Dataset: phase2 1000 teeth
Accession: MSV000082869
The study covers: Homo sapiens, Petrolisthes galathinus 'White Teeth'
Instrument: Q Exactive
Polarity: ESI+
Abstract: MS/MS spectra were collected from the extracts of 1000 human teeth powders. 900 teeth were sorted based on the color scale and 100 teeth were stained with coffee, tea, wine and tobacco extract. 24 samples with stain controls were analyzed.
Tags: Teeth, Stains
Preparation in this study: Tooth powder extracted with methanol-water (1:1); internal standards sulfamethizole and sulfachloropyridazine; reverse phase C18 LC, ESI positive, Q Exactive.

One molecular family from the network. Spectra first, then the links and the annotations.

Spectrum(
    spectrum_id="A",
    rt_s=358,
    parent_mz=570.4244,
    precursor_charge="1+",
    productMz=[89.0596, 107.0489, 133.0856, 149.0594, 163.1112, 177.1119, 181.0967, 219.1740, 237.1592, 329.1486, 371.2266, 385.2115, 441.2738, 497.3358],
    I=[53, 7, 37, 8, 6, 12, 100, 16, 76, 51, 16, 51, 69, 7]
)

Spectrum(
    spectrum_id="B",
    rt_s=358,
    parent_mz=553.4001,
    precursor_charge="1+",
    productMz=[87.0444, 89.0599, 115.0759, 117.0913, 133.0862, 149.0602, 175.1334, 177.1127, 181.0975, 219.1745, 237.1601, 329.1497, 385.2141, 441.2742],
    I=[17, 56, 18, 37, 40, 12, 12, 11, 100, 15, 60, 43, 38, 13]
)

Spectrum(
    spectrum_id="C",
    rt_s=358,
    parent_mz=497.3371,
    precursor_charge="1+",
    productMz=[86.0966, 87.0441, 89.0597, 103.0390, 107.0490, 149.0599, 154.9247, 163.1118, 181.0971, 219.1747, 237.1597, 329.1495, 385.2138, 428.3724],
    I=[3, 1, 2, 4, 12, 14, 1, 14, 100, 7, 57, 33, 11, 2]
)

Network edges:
A = B +H3N (17.0242)
A = C +C4H11N (73.0873)

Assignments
B: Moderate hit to Antioxidant 1024, CC(C)(C)c1cc(CCC(=O)NNC(=O)CCc2cc(C(C)(C)C)c(O)c(C(C)(C)C)c2)cc(C(C)(C)C)c1O; C34H52N2O4 as [M+H]+. The formula is firmer than the structure.
A: [M+NH4]+ of C34H52N2O4. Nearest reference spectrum Antioxidant 1024, CC(C)(C)c1cc(CCC(=O)NNC(=O)CCc2cc(C(C)(C)C)c(O)c(C(C)(C)C)c2)cc(C(C)(C)C)c1O; the fit is partial, so an isomer is as likely.
C: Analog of Antioxidant 1024 (CC(C)(C)c1cc(CCC(=O)NNC(=O)CCc2cc(C(C)(C)C)c(O)c(C(C)(C)C)c2)cc(C(C)(C)C)c1O); mass difference -56.0626, -C4H8. That gives C30H44N2O4 ([M+H]+). The link is tentative.
